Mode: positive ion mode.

{"Id": "F1", "ParentMz": 239.1491, "Charge": "1+", "peak_list": [[89.0603, 100, "C4H9O2+"], [133.0860, 38, "C6H13O3+"], [239.1492, 12, "C10H23O6+ precursor"], [177.1120, 4], [151.0968, 3]]}
Interpretation: The ion is C10H23O6+. Class: Organooxygen compounds. May be an in-source fragment. Eluted at 1.7 min.

{"Id": "F2", "ParentMz": 283.1753, "Charge": "1+", "peak_list": [[89.0603, 100, "C4H9O2+ (*CCOCCO)"], [133.0861, 47, "C6H13O3+ (*CCOCCOCCO)"], [283.1754, 14, "C12H27O7+ precursor"], [177.1123, 11, "C8H17O4+ (*CCOCCOCCOCCO)"], [247.2422, 5], [239.1490, 5, "C10H23O6+ (C2H4O lost)"], [76.9003, 4], [87.0447, 4, "C4H7O2+"], [231.8989, 3], [76.9042, 3], [97.1020, 3]]}
Interpretation: Level 2: Hexaethylene glycol | C12H26O7 | [M+H]+ | OCCOCCOCCOCCOCCOCCO. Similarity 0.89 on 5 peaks. Eluted at 2.6 min.

{"Id": "F3", "ParentMz": 300.2019, "Charge": "1+", "peak_list": [[89.0603, 100, "C4H9O2+ (*CCOCCO)"], [133.0861, 63, "C6H13O3+ (*CCOCCOCCO)"], [283.1752, 48, "C12H27O7+ (NH3 lost)"], [177.1122, 15], [87.0445, 4], [239.1495, 3]]}
Interpretation: [M+NH4]+ of C12H26O7: Hexaethylene glycol, OCCOCCOCCOCCOCCOCCO. Eluted at 2.6 min.
Possible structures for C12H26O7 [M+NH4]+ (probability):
- Hexaethylene glycol, OCCOCCOCCOCCOCCOCCO (0.95)
- not listed (0.05)

{"Id": "F4", "ParentMz": 372.2596, "Charge": "1+", "peak_list": [[327.2013, 100, "C14H31O8+ (C2H7N lost)"], [89.0602, 95, "C4H9O2+"], [133.0861, 83, "C6H13O3+"], [177.1123, 28, "C8H17O4+"], [372.2588, 14, "C16H38NO8+ precursor"], [76.8889, 7], [76.8929, 6], [283.1751, 6, "C12H27O7+ (C4H11NO lost)"], [239.1490, 5, "C10H23O6+"], [76.8772, 4], [195.1214, 4], [221.1379, 4], [164.9399, 3], [119.9081, 3], [82.9544, 3]]}
Interpretation: Likely formula C16H34O8 ([M+NH4]+, ion C16H38NO8+). Class: Organooxygen compounds. Eluted at 3.0 min.
Possible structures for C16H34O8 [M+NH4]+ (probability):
- CCOCCOCCOCCOCCOCCOCCOCCO (0.20)
- not listed (0.80)

{"Id": "F5", "ParentMz": 327.2015, "Charge": "1+", "peak_list": [[89.0603, 100, "C4H9O2+"], [133.0860, 61, "C6H13O3+"], [177.1122, 11, "C8H17O4+"], [327.2014, 10, "C14H31O8+ precursor"], [87.0445, 3]]}
Interpretation: The ion is C14H31O8+. Class: Organooxygen compounds. May be an in-source fragment of F4. Eluted at 3.0 min.

{"Id": "F6", "ParentMz": 344.2281, "Charge": "1+", "peak_list": [[89.0602, 100, "C4H9O2+ (*CCOCCO)"], [133.0860, 83, "C6H13O3+ (*CCOCCOCCO)"], [327.2011, 53], [177.1121, 22, "C8H17O4+ (*CCOCCOCCOCCO)"], [283.1752, 4, "C12H27O7+ (*OCCOCCOCCOCCOCCOCCO)"], [221.1377, 4]]}
Interpretation: [M+NH4]+ of C14H30O8: heptaethylene glycol, OCCOCCOCCOCCOCCOCCOCCO. Eluted at 3.1 min.
Possible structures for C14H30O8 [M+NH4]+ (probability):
- heptaethylene glycol, OCCOCCOCCOCCOCCOCCOCCO (0.96)
- not listed (0.04)

{"Id": "F7", "ParentMz": 371.2278, "Charge": "1+", "peak_list": [[89.0603, 100, "C4H9O2+ (*CCOCCO)"], [133.0861, 56, "C6H13O3+ (*CCOCCOCCO)"], [177.1122, 13, "C8H17O4+ (*CCOCCOCCOCCO)"], [371.2278, 6, "C16H35O9+ precursor"], [87.0446, 4]]}
Interpretation: [M+H]+ of C16H34O9: Octaethylene glycol, OCCOCCOCCOCCOCCOCCOCCOCCO. Eluted at 3.2 min.
Possible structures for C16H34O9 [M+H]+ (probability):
- Octaethylene glycol, OCCOCCOCCOCCOCCOCCOCCOCCO (0.92)
- not listed (0.08)

{"Id": "F8", "ParentMz": 388.2544, "Charge": "1+", "peak_list": [[89.0603, 100, "C4H9O2+ (*CCOCCO)"], [133.0861, 71, "C6H13O3+ (*CCOCCOCCO)"], [371.2277, 36, "C16H35O9+ (NH3 lost)"], [177.1122, 23, "C8H17O4+ (*CCOCCOCCOCCO)"], [87.0446, 4], [283.1753, 4], [327.2015, 3]]}
Interpretation: [M+NH4]+ of C16H34O9: Octaethylene glycol, OCCOCCOCCOCCOCCOCCOCCOCCO. Eluted at 3.3 min.
Possible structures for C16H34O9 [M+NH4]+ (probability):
- Octaethylene glycol, OCCOCCOCCOCCOCCOCCOCCOCCO (0.92)
- not listed (0.08)

{"Id": "F9", "ParentMz": 323.0877, "Charge": "1+", "peak_list": [[118.0502, 100, "C4H8NO3+"], [188.0343, 99, "C10H6NO3+"], [305.0767, 88, "C14H13N2O6+ (H2O lost)"], [206.0449, 22, "C10H8NO4+"], [259.0714, 18, "C13H11N2O4+ (CH2O2 + H2O lost)"], [178.0503, 11, "C9H8NO3+"], [277.0815, 9], [231.0761, 6], [201.0662, 6, "C11H9N2O2+"], [229.0608, 5, "C12H9N2O3+ (C2H6O4 lost)"], [90.0555, 4, "C3H8NO2+"]]}
Interpretation: Best ion formula, uncertain: C14H15N2O7+. Eluted at 3.3 min.

{"Id": "F10", "ParentMz": 415.2539, "Charge": "1+", "peak_list": [[89.0602, 100, "C4H9O2+"], [133.0860, 56, "C6H13O3+"], [177.1121, 13, "C8H17O4+"], [87.0446, 5, "C4H7O2+"], [415.2537, 3, "C18H39O10+ precursor"]]}
Interpretation: C18H38O10, [M+H]+: Nonaethylene glycol or an isomer (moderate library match). OCCOCCOCCOCCOCCOCCOCCOCCOCCO. Eluted at 3.4 min.

{"Id": "F11", "ParentMz": 459.2801, "Charge": "1+", "peak_list": [[89.0602, 100, "C4H9O2+"], [133.0860, 57, "C6H13O3+"], [177.1121, 13, "C8H17O4+"], [87.0446, 7, "C4H7O2+"]]}
Interpretation: The ion is C20H43O11+. Class: Organooxygen compounds. Eluted at 3.5 min.

{"Id": "F12", "ParentMz": 285.1333, "Charge": "1+", "peak_list": [[121.0650, 100, "C8H9O+"], [129.0547, 93, "C6H9O3+"], [83.0498, 67, "C5H7O+"], [111.0444, 63, "C6H7O2+"], [147.0653, 47, "C6H11O4+"], [85.0290, 45, "C4H5O2+"], [93.0705, 38, "C7H9+"], [165.0755, 27, "C6H13O5+"], [103.0395, 19, "C4H7O3+"], [87.0446, 18, "C4H7O2+"], [99.0445, 12, "C5H7O2+"], [105.0702, 10, "C8H9+"], [81.0344, 8, "C5H5O+"], [91.0397, 6, "C3H7O3+"], [91.0546, 4, "C7H7+"], [181.9332, 4]]}
Interpretation: Likely formula C14H20O6 ([M+H]+, ion C14H21O6+). Eluted at 3.6 min.

{"Id": "F13", "ParentMz": 503.3062, "Charge": "1+", "peak_list": [[89.0602, 100, "C4H9O2+ (*CCOCCO)"], [133.0860, 58, "C6H13O3+ (*CCOCCOCCO)"], [177.1121, 14, "C8H17O4+ (*CCOCCOCCOCCO)"], [87.0446, 9, "C4H7O2+"]]}
Interpretation: C22H46O12, seen as [M+H]+. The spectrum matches undecaethylene glycol, C(CO)OCCOCCOCCOCCOCCOCCOCCOCCOCCOCCO (MSI level 2). Eluted at 3.6 min.

{"Id": "F14", "ParentMz": 520.3334, "Charge": "1+", "peak_list": [[89.0603, 100, "C4H9O2+ (*CCOCCO)"], [133.0861, 72, "C6H13O3+ (*CCOCCOCCO)"], [177.1122, 22, "C8H17O4+ (*CCOCCOCCOCCO)"], [503.3065, 16, "C22H47O12+ (NH3 lost)"], [87.0447, 8, "C4H7O2+"], [221.1385, 5, "C10H21O5+ (*CCOCCOCCOCCOCCO)"], [131.0703, 4, "C6H11O3+"]]}
Interpretation: undecaethylene glycol, C22H46O12, [M+NH4]+, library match (level 2). SMILES OCCOCCOCCOCCOCCOCCOCCOCCOCCOCCOCCO. Eluted at 3.7 min.

{"Id": "F15", "ParentMz": 548.3643, "Charge": "1+", "peak_list": [[89.0602, 100, "C4H9O2+"], [133.0860, 74, "C6H13O3+"], [177.1121, 24, "C8H17O4+"], [503.3065, 12, "C22H47O12+ (C2H7N lost)"], [87.0446, 9, "C4H7O2+"], [548.3637, 9, "C24H54NO12+ precursor"], [90.0636, 5], [221.1383, 4, "C10H21O5+"], [134.0894, 4], [131.0705, 4]]}
Interpretation: Likely formula C24H50O12 ([M+NH4]+, ion C24H54NO12+). Eluted at 3.7 min.
Possible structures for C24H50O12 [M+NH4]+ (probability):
- CCOCCOCCOCCOCCOCCOCCOCCOCCOCCOCCOCCO (in silico) (0.13)
- not listed (0.87)

{"Id": "F16", "ParentMz": 564.3591, "Charge": "1+", "peak_list": [[89.0603, 100, "C4H9O2+ (*CCOCCO)"], [133.0860, 67, "C6H13O3+ (*CCOCCOCCO)"], [177.1122, 20, "C8H17O4+ (*CCOCCOCCOCCO)"], [87.0446, 10, "C4H7O2+"], [547.3325, 8, "C24H51O13+ (NH3 lost)"], [221.1383, 4, "C10H21O5+ (*CCOCCOCCOCCOCCO)"], [131.0705, 4, "C6H11O3+"]]}
Interpretation: [M+NH4]+, C24H50O13, OCCOCCOCCOCCOCCOCCOCCOCCOCCOCCOCCOCCO, dodecaethylene glycol [level 2]. Eluted at 3.7 min.

{"Id": "F17", "ParentMz": 608.3854, "Charge": "1+", "peak_list": [[89.0602, 100, "C4H9O2+"], [133.0860, 64, "C6H13O3+"], [177.1122, 20, "C8H17O4+"], [87.0446, 13, "C4H7O2+"], [591.3589, 7], [131.0704, 4], [221.1382, 4, "C10H21O5+"]]}
Interpretation: C26H54O14, [M+NH4]+: HO-PEG13-OH or an isomer (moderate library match). C(COCCOCCOCCOCCOCCOCCOCCOCCOCCO)OCCOCCOCCO. Eluted at 3.8 min.

{"Id": "F18", "ParentMz": 591.3588, "Charge": "1+", "peak_list": [[89.0602, 100, "C4H9O2+ (*CCOCCO)"], [133.0860, 57, "C6H13O3+ (*CCOCCOCCO)"], [177.1122, 13, "C8H17O4+ (*CCOCCOCCOCCO)"], [87.0446, 12, "C4H7O2+"], [131.0704, 3, "C6H11O3+"]]}
Interpretation: C26H54O14, seen as [M+H]+. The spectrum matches HO-PEG13-OH, OCCOCCOCCOCCOCCOCCOCCOCCOCCOCCOCCOCCOCCO (MSI level 2). Eluted at 3.8 min.

{"Id": "F19", "ParentMz": 636.4139, "Charge": "1+", "peak_list": [[89.0602, 100, "C4H9O2+"], [133.0860, 68, "C6H13O3+"], [177.1121, 21, "C8H17O4+"], [87.0446, 14, "C4H7O2+"], [636.4158, 9, "C28H62NO14+ precursor"], [591.3588, 7, "C26H55O14+ (C2H7N lost)"], [90.0635, 6], [134.0893, 5], [131.0703, 4, "C6H11O3+"], [221.1382, 3]]}
Interpretation: Likely formula C28H58O14 ([M+NH4]+, ion C28H62NO14+). Class: Organooxygen compounds. Eluted at 3.9 min.
Possible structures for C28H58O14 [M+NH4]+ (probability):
- CCOCCOCCOCCOCCOCCOCCOCCOCCOCCOCCOCCOCCOCCO (0.19)
- OCCOCCOCCOCCOCCOCCOCCCCOCCOCCOCCOCCOCCOCCO (in silico) (0.13)
- not listed (0.68)

{"Id": "F20", "ParentMz": 652.4114, "Charge": "1+", "peak_list": [[89.0602, 100, "C4H9O2+"], [133.0860, 67, "C6H13O3+"], [177.1121, 18, "C8H17O4+"], [87.0446, 15, "C4H7O2+"], [635.3843, 6], [131.0703, 5, "C6H11O3+"], [221.1382, 3, "C10H21O5+"], [175.0963, 3, "C8H15O4+"]]}
Interpretation: Tentative: HO-PEG14-OH (C28H58O15, [M+NH4]+), C(COCCOCCOCCOCCOCCOCCOCCOCCOCCO)OCCOCCOCCOCCO, or a close isomer. Eluted at 3.9 min.

{"Id": "F21", "ParentMz": 768.4948, "Charge": "1+", "peak_list": [[89.0602, 100, "C4H9O2+"], [133.0860, 71, "C6H13O3+"], [177.1121, 21, "C8H17O4+"], [87.0446, 18, "C4H7O2+"], [768.4949, 13, "C34H74NO17+ precursor"], [131.0705, 5, "C6H11O3+"], [723.4390, 5, "C32H67O17+ (C2H7N lost)"], [175.0966, 4, "C8H15O4+"], [221.1385, 4, "C10H21O5+"]]}
Interpretation: Likely formula C34H70O17 ([M+NH4]+, ion C34H74NO17+). Eluted at 4.0 min.
Possible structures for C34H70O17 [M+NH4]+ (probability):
- CCC(CO)(COCCOCCOCCOCCOCCOCCOCCO)COCCOCCOCCOCCOCCOCCOCCO (in silico) (0.07)
- CCC(COCCOCCOCCOCCO)(COCCOCCOCCOCCOCCO)COCCOCCOCCOCCOCCO (in silico) (0.04)
- not listed (0.89)

{"Id": "F22", "ParentMz": 723.4375, "Charge": "1+", "peak_list": [[89.0603, 100, "C4H9O2+ (*CCOCCO)"], [133.0860, 60, "C6H13O3+ (*CCOCCOCCO)"], [87.0447, 21, "C4H7O2+"], [177.1122, 14, "C8H17O4+ (*CCOCCOCCOCCO)"], [131.0702, 6, "C6H11O3+"]]}
Interpretation: [M+H]+ of C32H66O17: HO-PEG16-OH, OCCOCCOCCOCCOCCOCCOCCOCCOCCOCCOCCOCCOCCOCCOCCOCCO. Class: Organooxygen compounds. Eluted at 4.1 min.
Possible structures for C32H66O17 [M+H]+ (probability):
- HO-PEG16-OH, OCCOCCOCCOCCOCCOCCOCCOCCOCCOCCOCCOCCOCCOCCOCCOCCO (0.95)
- not listed (0.05)

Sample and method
Organism or sample type: Pseudomonas chlororaphis
MS platform: Q-Exactive
Strain: SMMP3
Project: Non-targted MS/MS Natural Product Screening of Pseudomonas strains
Keywords: Natural Product Discovery, Pseudomonas, MS/MS
Repository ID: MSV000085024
